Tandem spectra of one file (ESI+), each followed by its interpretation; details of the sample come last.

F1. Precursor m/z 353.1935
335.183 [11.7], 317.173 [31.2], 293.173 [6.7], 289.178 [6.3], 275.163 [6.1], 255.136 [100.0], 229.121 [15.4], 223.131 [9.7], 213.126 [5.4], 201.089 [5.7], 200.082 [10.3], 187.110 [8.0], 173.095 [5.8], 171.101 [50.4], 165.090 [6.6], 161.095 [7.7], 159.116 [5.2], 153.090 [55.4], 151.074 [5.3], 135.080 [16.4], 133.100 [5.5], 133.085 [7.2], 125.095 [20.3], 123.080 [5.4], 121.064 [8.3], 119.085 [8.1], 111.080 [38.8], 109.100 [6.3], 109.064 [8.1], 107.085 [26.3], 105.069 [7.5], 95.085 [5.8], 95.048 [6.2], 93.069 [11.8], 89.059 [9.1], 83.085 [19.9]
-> Ion formula C19H29O6+; adduct and structure open. Retention time: 7.3 min.
Annotated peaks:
- 335.183 C19H27O5+
- 317.173 C19H25O4+
- 293.173 C17H25O4+
- 289.178 C18H25O3+
- 275.163 C17H23O3+
- 255.136 C17H19O2+
- 223.131 C13H19O3+
- 187.110 C13H15O+
- 173.095 C12H13O+
- 171.101 C9H15O3+
- 165.090 C10H13O2+
- 161.095 C11H13O+
- 159.116 C12H15+
- 153.090 C9H13O2+
- 151.074 C9H11O2+
- 135.080 C9H11O+
- 133.100 C10H13+
- 133.085 C6H13O3+
- 125.095 C8H13O+
- 123.080 C8H11O+
- 121.064 C8H9O+
- 119.085 C9H11+
- 111.080 C7H11O+
- 109.100 C8H13+
- 109.064 C7H9O+
- 107.085 C8H11+
- 105.069 C8H9+
- 95.085 C7H11+
- 95.048 C6H7O+
- 93.069 C7H9+
- 89.059 C4H9O2+
- 83.085 C6H11+

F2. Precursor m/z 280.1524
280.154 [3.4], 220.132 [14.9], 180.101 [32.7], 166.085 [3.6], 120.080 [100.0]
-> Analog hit: 3-hydroxypentanoyl phenylalanine | CCC(O)CC(=O)NC(Cc1ccccc1)C(=O)O | [M+H]+ | delta +14.0157 | +CH2. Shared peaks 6, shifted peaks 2. Ion C15H22NO4+, neutral C15H21NO4. Most simply one more CH2 (methylated form or homolog), position undetermined. Retention time: 7.3 min.
Annotated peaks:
- 280.154 C15H22NO4+ precursor
- 220.132 C13H18NO2+
- 180.101 C10H14NO2+
- 120.080 C8H10N+

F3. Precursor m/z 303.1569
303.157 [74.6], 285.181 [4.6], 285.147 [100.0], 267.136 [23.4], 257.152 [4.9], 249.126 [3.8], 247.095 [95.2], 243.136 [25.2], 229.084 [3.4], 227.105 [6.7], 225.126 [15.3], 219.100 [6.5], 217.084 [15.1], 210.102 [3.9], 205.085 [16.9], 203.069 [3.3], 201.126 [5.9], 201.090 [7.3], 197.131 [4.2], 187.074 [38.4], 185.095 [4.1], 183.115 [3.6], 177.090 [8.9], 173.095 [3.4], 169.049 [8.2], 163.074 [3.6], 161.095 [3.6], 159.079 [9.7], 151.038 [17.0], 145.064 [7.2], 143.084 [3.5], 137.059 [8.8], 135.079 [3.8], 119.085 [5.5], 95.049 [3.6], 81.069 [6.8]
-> Ion formula C18H23O4+; adduct and structure open. Retention time: 7.3 min.
Annotated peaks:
- 303.157 C18H23O4+ precursor
- 285.147 C18H21O3+
- 267.136 C18H19O2+
- 257.152 C17H21O2+
- 247.095 C14H15O4+
- 243.136 C16H19O2+
- 227.105 C15H15O2+
- 225.126 C16H17O+
- 219.100 C13H15O3+
- 217.084 C13H13O3+
- 205.085 C12H13O3+
- 201.126 C14H17O+
- 201.090 C13H13O2+
- 197.131 C15H17+
- 187.074 C12H11O2+
- 185.095 C13H13O+
- 177.090 C11H13O2+
- 169.049 C8H9O4+
- 159.079 C11H11O+
- 151.038 C8H7O3+
- 145.064 C10H9O+
- 137.059 C8H9O2+
- 119.085 C9H11+
- 81.069 C6H9+

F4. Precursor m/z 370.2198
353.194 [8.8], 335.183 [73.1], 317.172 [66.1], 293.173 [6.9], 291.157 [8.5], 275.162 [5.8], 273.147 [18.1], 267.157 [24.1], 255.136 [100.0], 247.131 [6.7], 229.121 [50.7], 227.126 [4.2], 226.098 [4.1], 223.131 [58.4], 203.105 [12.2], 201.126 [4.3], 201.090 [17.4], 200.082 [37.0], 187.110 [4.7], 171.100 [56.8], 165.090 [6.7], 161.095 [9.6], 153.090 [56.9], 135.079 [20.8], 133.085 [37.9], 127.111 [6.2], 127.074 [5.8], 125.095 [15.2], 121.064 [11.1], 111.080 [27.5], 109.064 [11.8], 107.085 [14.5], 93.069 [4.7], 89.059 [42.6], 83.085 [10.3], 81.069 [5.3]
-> Ion C19H32NO6+, likely [M+NH4]+ of C19H28O6; structure open. Retention time: 7.3 min.
Annotated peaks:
- 353.194 C19H29O6+
- 335.183 C19H27O5+
- 317.172 C19H25O4+
- 293.173 C17H25O4+
- 291.157 C17H23O4+
- 275.162 C17H23O3+
- 273.147 C17H21O3+
- 267.157 C15H23O4+
- 255.136 C17H19O2+
- 227.126 C12H19O4+
- 223.131 C13H19O3+
- 203.105 C13H15O2+
- 201.126 C14H17O+
- 201.090 C13H13O2+
- 200.082 C13H12O2+•
- 187.110 C13H15O+
- 171.100 C9H15O3+
- 165.090 C10H13O2+
- 161.095 C11H13O+
- 153.090 C9H13O2+
- 135.079 C9H11O+
- 133.085 C6H13O3+
- 127.111 C8H15O+
- 127.074 C7H11O2+
- 125.095 C8H13O+
- 121.064 C8H9O+
- 111.080 C7H11O+
- 109.064 C7H9O+
- 107.085 C8H11+
- 93.069 C7H9+
- 89.059 C4H9O2+
- 83.085 C6H11+
- 81.069 C6H9+

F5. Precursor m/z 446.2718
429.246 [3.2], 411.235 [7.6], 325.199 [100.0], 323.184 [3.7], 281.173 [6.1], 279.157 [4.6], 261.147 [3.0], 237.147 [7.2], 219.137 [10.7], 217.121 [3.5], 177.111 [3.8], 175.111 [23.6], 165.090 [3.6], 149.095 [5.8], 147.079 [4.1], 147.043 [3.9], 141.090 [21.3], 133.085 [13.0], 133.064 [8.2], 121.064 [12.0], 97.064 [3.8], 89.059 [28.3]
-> Ion C22H40NO8+, likely [M+NH4]+ of C22H36O8; structure open. Retention time: 7.2 min.
Annotated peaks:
- 411.235 C22H35O7+
- 325.199 C18H29O5+
- 281.173 C16H25O4+
- 237.147 C14H21O3+
- 219.137 C14H19O2+
- 175.111 C12H15O+
- 149.095 C10H13O+
- 147.079 C10H11O+
- 141.090 C8H13O2+
- 133.085 C6H13O3+
- 133.064 C9H9O+
- 121.064 C8H9O+
- 89.059 C4H9O2+

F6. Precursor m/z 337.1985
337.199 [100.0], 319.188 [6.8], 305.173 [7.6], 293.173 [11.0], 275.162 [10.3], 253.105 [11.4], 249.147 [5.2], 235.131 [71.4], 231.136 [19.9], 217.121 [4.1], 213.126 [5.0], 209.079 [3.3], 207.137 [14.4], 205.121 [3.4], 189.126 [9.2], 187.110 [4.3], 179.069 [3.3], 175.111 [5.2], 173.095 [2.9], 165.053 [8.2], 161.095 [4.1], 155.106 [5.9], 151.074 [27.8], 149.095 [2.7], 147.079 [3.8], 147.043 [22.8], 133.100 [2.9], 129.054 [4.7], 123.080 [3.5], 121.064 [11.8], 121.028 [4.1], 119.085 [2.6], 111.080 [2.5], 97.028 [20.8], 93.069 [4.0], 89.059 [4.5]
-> Ion formula C19H29O5+; adduct and structure open. Retention time: 7.4 min.
Annotated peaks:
- 337.199 C19H29O5+ precursor
- 319.188 C19H27O4+
- 305.173 C18H25O4+
- 293.173 C17H25O4+
- 275.162 C17H23O3+
- 253.105 C13H17O5+
- 249.147 C15H21O3+
- 235.131 C14H19O3+
- 231.136 C15H19O2+
- 217.121 C14H17O2+
- 209.079 C11H13O4+
- 207.137 C13H19O2+
- 205.121 C13H17O2+
- 189.126 C13H17O+
- 187.110 C13H15O+
- 179.069 C10H11O3+
- 175.111 C12H15O+
- 173.095 C12H13O+
- 165.053 C9H9O3+
- 161.095 C11H13O+
- 155.106 C9H15O2+
- 151.074 C9H11O2+
- 147.079 C10H11O+
- 147.043 C9H7O2+
- 133.100 C10H13+
- 129.054 C6H9O3+
- 123.080 C8H11O+
- 121.064 C8H9O+
- 121.028 C7H5O2+
- 97.028 C5H5O2+
- 93.069 C7H9+

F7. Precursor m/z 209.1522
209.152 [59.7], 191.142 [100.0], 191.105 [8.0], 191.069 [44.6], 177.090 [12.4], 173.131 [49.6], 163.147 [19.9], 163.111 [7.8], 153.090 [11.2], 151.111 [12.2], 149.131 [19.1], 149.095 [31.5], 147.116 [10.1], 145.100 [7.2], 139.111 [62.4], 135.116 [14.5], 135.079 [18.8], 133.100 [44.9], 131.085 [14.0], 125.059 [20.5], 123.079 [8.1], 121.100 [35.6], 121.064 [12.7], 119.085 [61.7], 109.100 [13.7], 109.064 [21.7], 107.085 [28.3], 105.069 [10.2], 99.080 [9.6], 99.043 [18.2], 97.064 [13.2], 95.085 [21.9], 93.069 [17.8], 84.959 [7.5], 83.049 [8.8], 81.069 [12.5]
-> Ion formula C13H21O2+; adduct and structure open. Retention time: 7.2 min.
Annotated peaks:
- 209.152 C13H21O2+ precursor
- 191.142 C13H19O+
- 173.131 C13H17+
- 163.147 C12H19+
- 163.111 C11H15O+
- 153.090 C9H13O2+
- 151.111 C10H15O+
- 149.131 C11H17+
- 149.095 C10H13O+
- 147.116 C11H15+
- 145.100 C11H13+
- 139.111 C9H15O+
- 135.116 C10H15+
- 135.079 C9H11O+
- 133.100 C10H13+
- 131.085 C10H11+
- 125.059 C7H9O2+
- 123.079 C8H11O+
- 121.100 C9H13+
- 121.064 C8H9O+
- 119.085 C9H11+
- 109.100 C8H13+
- 109.064 C7H9O+
- 107.085 C8H11+
- 105.069 C8H9+
- 99.080 C6H11O+
- 99.043 C5H7O2+
- 97.064 C6H9O+
- 95.085 C7H11+
- 93.069 C7H9+
- 83.049 C5H7O+
- 81.069 C6H9+

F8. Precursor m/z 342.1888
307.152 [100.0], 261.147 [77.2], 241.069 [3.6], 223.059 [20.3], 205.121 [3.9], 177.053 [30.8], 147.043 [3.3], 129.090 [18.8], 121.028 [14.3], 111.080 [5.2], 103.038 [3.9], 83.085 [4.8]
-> Ion formula C17H28NO6+; adduct and structure open. Retention time: 7.4 min.
Annotated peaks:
- 307.152 C17H23O5+
- 261.147 C16H21O3+
- 177.053 C10H9O3+
- 129.090 C7H13O2+
- 121.028 C7H5O2+
- 111.080 C7H11O+
- 83.085 C6H11+

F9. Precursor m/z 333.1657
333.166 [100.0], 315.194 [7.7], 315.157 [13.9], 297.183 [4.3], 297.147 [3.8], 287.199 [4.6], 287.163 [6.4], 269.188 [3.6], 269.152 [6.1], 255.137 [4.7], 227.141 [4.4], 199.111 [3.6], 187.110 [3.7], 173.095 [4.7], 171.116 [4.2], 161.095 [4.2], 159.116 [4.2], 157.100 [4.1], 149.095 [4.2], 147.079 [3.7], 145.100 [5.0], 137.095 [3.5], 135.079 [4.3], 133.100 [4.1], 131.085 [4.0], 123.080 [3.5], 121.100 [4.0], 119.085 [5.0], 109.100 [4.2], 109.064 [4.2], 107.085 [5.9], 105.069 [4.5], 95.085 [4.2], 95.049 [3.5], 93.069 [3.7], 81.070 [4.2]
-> Ion formula C19H25O5+; adduct and structure open. Retention time: 7.3 min.
Annotated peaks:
- 333.166 C19H25O5+ precursor
- 315.157 C19H23O4+
- 297.147 C19H21O3+
- 287.163 C18H23O3+
- 269.152 C18H21O2+
- 255.137 C17H19O2+
- 227.141 C16H19O+
- 199.111 C14H15O+
- 187.110 C13H15O+
- 173.095 C12H13O+
- 171.116 C13H15+
- 161.095 C11H13O+
- 159.116 C12H15+
- 157.100 C12H13+
- 149.095 C10H13O+
- 147.079 C10H11O+
- 145.100 C11H13+
- 137.095 C9H13O+
- 135.079 C9H11O+
- 133.100 C10H13+
- 131.085 C10H11+
- 123.080 C8H11O+
- 121.100 C9H13+
- 119.085 C9H11+
- 109.100 C8H13+
- 109.064 C7H9O+
- 107.085 C8H11+
- 105.069 C8H9+
- 95.085 C7H11+
- 95.049 C6H7O+
- 93.069 C7H9+
- 81.070 C6H9+

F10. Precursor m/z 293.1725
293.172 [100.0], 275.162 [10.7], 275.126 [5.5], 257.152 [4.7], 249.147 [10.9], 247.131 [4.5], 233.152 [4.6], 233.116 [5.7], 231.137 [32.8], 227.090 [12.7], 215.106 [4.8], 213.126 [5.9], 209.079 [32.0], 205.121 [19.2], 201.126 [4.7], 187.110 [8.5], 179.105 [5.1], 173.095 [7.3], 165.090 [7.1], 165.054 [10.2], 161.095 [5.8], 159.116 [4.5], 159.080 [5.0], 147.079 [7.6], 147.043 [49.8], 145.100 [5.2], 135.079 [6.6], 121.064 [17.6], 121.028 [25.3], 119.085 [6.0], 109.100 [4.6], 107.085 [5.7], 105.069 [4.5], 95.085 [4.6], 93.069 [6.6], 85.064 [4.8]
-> Ion formula C17H25O4+; adduct and structure open. Retention time: 7.4 min.
Annotated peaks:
- 293.172 C17H25O4+ precursor
- 275.162 C17H23O3+
- 257.152 C17H21O2+
- 249.147 C15H21O3+
- 247.131 C15H19O3+
- 233.152 C15H21O2+
- 233.116 C14H17O3+
- 231.137 C15H19O2+
- 215.106 C14H15O2+
- 213.126 C15H17O+
- 209.079 C11H13O4+
- 205.121 C13H17O2+
- 201.126 C14H17O+
- 187.110 C13H15O+
- 179.105 C11H15O2+
- 173.095 C12H13O+
- 165.090 C10H13O2+
- 165.054 C9H9O3+
- 161.095 C11H13O+
- 159.116 C12H15+
- 159.080 C11H11O+
- 147.079 C10H11O+
- 147.043 C9H7O2+
- 145.100 C11H13+
- 135.079 C9H11O+
- 121.064 C8H9O+
- 121.028 C7H5O2+
- 119.085 C9H11+
- 109.100 C8H13+
- 107.085 C8H11+
- 105.069 C8H9+
- 95.085 C7H11+
- 93.069 C7H9+
- 85.064 C5H9O+

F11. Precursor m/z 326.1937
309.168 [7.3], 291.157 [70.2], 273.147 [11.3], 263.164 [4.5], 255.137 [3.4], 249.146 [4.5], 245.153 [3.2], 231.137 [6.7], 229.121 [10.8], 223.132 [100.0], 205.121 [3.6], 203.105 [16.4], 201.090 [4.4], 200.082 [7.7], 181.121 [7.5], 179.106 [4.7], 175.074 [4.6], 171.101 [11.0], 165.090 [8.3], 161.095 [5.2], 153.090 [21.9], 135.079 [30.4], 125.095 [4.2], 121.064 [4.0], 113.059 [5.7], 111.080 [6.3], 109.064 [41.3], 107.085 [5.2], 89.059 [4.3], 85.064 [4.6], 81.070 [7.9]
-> Ion formula C17H28NO5+; adduct and structure open. Retention time: 7.2 min.
Annotated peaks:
- 309.168 C17H25O5+
- 291.157 C17H23O4+
- 273.147 C17H21O3+
- 249.146 C15H21O3+
- 231.137 C15H19O2+
- 229.121 C15H17O2+
- 223.132 C13H19O3+
- 181.121 C11H17O2+
- 179.106 C11H15O2+
- 175.074 C11H11O2+
- 171.101 C9H15O3+
- 165.090 C10H13O2+
- 161.095 C11H13O+
- 153.090 C9H13O2+
- 135.079 C9H11O+
- 125.095 C8H13O+
- 121.064 C8H9O+
- 113.059 C6H9O2+
- 111.080 C7H11O+
- 109.064 C7H9O+
- 107.085 C8H11+
- 85.064 C5H9O+
- 81.070 C6H9+

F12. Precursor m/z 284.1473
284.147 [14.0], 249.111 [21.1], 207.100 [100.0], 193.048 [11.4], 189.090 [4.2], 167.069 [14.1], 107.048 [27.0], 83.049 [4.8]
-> Ion C14H22NO5+, likely [M+NH4]+ of C14H18O5; structure open. Retention time: 7.3 min.
Annotated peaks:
- 284.147 C14H22NO5+ precursor
- 249.111 C14H17O4+
- 207.100 C12H15O3+
- 189.090 C12H13O2+
- 167.069 C9H11O3+
- 107.048 C7H7O+
- 83.049 C5H7O+

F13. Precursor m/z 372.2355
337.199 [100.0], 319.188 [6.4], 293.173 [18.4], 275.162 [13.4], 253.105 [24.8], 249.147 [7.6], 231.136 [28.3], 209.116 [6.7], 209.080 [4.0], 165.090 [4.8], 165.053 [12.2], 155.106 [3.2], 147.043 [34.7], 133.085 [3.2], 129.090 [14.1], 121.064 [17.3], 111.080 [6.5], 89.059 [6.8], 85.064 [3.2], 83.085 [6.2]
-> Ion C19H34NO6+, likely [M+NH4]+ of C19H30O6; structure open. Retention time: 7.3 min.
Annotated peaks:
- 337.199 C19H29O5+
- 319.188 C19H27O4+
- 293.173 C17H25O4+
- 275.162 C17H23O3+
- 209.116 C12H17O3+
- 165.090 C10H13O2+
- 165.053 C9H9O3+
- 147.043 C9H7O2+
- 129.090 C7H13O2+
- 121.064 C8H9O+
- 111.080 C7H11O+
- 89.059 C4H9O2+
- 83.085 C6H11+

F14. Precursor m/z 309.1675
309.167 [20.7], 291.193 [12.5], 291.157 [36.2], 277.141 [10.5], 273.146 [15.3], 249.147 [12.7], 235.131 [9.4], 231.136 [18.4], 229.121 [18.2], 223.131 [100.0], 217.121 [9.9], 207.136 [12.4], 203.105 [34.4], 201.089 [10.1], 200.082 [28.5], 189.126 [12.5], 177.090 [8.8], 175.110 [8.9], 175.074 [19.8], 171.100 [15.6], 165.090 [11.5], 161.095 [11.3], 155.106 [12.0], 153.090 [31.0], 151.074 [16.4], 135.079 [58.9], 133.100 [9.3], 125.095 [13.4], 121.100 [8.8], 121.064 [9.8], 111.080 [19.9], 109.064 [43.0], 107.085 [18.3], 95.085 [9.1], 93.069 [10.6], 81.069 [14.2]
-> Ion formula C17H25O5+; adduct and structure open. Retention time: 7.2 min.
Annotated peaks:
- 309.167 C17H25O5+ precursor
- 291.157 C17H23O4+
- 277.141 C16H21O4+
- 273.146 C17H21O3+
- 249.147 C15H21O3+
- 235.131 C14H19O3+
- 231.136 C15H19O2+
- 229.121 C15H17O2+
- 223.131 C13H19O3+
- 217.121 C14H17O2+
- 207.136 C13H19O2+
- 203.105 C13H15O2+
- 189.126 C13H17O+
- 177.090 C11H13O2+
- 175.110 C12H15O+
- 175.074 C11H11O2+
- 171.100 C9H15O3+
- 165.090 C10H13O2+
- 161.095 C11H13O+
- 155.106 C9H15O2+
- 153.090 C9H13O2+
- 151.074 C9H11O2+
- 135.079 C9H11O+
- 133.100 C10H13+
- 125.095 C8H13O+
- 121.100 C9H13+
- 121.064 C8H9O+
- 111.080 C7H11O+
- 109.064 C7H9O+
- 107.085 C8H11+
- 95.085 C7H11+
- 93.069 C7H9+
- 81.069 C6H9+

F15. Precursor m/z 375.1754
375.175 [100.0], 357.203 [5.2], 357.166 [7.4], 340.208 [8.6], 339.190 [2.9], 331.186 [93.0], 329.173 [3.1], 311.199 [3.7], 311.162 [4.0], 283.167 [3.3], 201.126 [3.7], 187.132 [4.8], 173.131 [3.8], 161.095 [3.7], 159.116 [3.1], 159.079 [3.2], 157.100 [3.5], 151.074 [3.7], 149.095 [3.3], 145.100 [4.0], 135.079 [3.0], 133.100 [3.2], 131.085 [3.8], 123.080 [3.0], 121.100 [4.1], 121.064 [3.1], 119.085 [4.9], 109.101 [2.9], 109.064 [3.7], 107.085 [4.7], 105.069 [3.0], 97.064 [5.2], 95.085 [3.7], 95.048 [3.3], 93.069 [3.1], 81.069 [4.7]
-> Ion C19H28NaO6+, likely [M+Na]+ of C19H28O6; structure open. Retention time: 7.3 min.
Annotated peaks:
- 375.175 C19H28NaO6+ precursor
- 331.186 C18H28NaO4+
- 187.132 C10H19O3+
- 173.131 C13H17+
- 145.100 C11H13+
- 131.085 C10H11+
- 121.100 C9H13+
- 119.085 C9H11+
- 107.085 C8H11+
- 97.064 C6H9O+
- 81.069 C6H9+

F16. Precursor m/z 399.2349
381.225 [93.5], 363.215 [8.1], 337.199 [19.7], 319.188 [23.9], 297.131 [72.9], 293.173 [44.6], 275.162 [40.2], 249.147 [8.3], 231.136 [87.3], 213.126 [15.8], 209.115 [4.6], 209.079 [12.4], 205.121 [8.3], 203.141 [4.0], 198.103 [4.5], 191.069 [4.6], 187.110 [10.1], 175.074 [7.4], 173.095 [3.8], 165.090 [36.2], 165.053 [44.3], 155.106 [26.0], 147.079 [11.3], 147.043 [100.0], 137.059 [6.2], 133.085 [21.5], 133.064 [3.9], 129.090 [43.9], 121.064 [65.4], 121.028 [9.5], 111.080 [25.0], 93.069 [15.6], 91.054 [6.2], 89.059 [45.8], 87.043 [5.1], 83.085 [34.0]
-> Ion formula C21H35O7+; adduct and structure open. Retention time: 7.4 min.
Annotated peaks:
- 381.225 C21H33O6+
- 363.215 C21H31O5+
- 337.199 C19H29O5+
- 319.188 C19H27O4+
- 297.131 C15H21O6+
- 293.173 C17H25O4+
- 249.147 C15H21O3+
- 213.126 C15H17O+
- 209.115 C12H17O3+
- 209.079 C11H13O4+
- 205.121 C13H17O2+
- 203.141 C14H19O+
- 191.069 C11H11O3+
- 187.110 C13H15O+
- 175.074 C11H11O2+
- 165.090 C10H13O2+
- 165.053 C9H9O3+
- 155.106 C9H15O2+
- 147.079 C10H11O+
- 147.043 C9H7O2+
- 137.059 C8H9O2+
- 133.085 C6H13O3+
- 129.090 C7H13O2+
- 121.064 C8H9O+
- 121.028 C7H5O2+
- 111.080 C7H11O+
- 93.069 C7H9+
- 91.054 C7H7+
- 89.059 C4H9O2+
- 87.043 C4H7O2+
- 83.085 C6H11+

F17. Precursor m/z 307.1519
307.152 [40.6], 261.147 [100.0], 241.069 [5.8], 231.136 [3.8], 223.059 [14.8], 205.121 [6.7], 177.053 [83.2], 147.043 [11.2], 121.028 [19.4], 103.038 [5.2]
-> Ion formula C17H23O5+; adduct and structure open. Retention time: 7.4 min.
Annotated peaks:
- 307.152 C17H23O5+ precursor
- 261.147 C16H21O3+
- 223.059 C11H11O5+
- 205.121 C13H17O2+
- 177.053 C10H9O3+
- 147.043 C9H7O2+
- 121.028 C7H5O2+
- 103.038 C4H7O3+

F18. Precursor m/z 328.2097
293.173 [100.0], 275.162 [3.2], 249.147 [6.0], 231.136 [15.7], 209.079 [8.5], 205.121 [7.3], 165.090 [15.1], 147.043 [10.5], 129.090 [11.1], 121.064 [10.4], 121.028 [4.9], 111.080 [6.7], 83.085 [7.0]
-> Ion C17H30NO5+, likely [M+NH4]+ of C17H26O5; structure open. Retention time: 7.3 min.
Annotated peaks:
- 293.173 C17H25O4+
- 249.147 C15H21O3+
- 231.136 C15H19O2+
- 165.090 C10H13O2+
- 147.043 C9H7O2+
- 129.090 C7H13O2+
- 121.064 C8H9O+
- 121.028 C7H5O2+
- 111.080 C7H11O+
- 83.085 C6H11+

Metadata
Source given for the study: environmental samples
MS platform: Q Exactive
Preparation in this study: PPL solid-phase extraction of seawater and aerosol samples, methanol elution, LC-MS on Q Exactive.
Time: bloom 3
Material: seawater dissolved organic matter
Extract: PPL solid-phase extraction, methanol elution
Dataset: IIN - MART2018 Sea Spray Aerosol
Tags: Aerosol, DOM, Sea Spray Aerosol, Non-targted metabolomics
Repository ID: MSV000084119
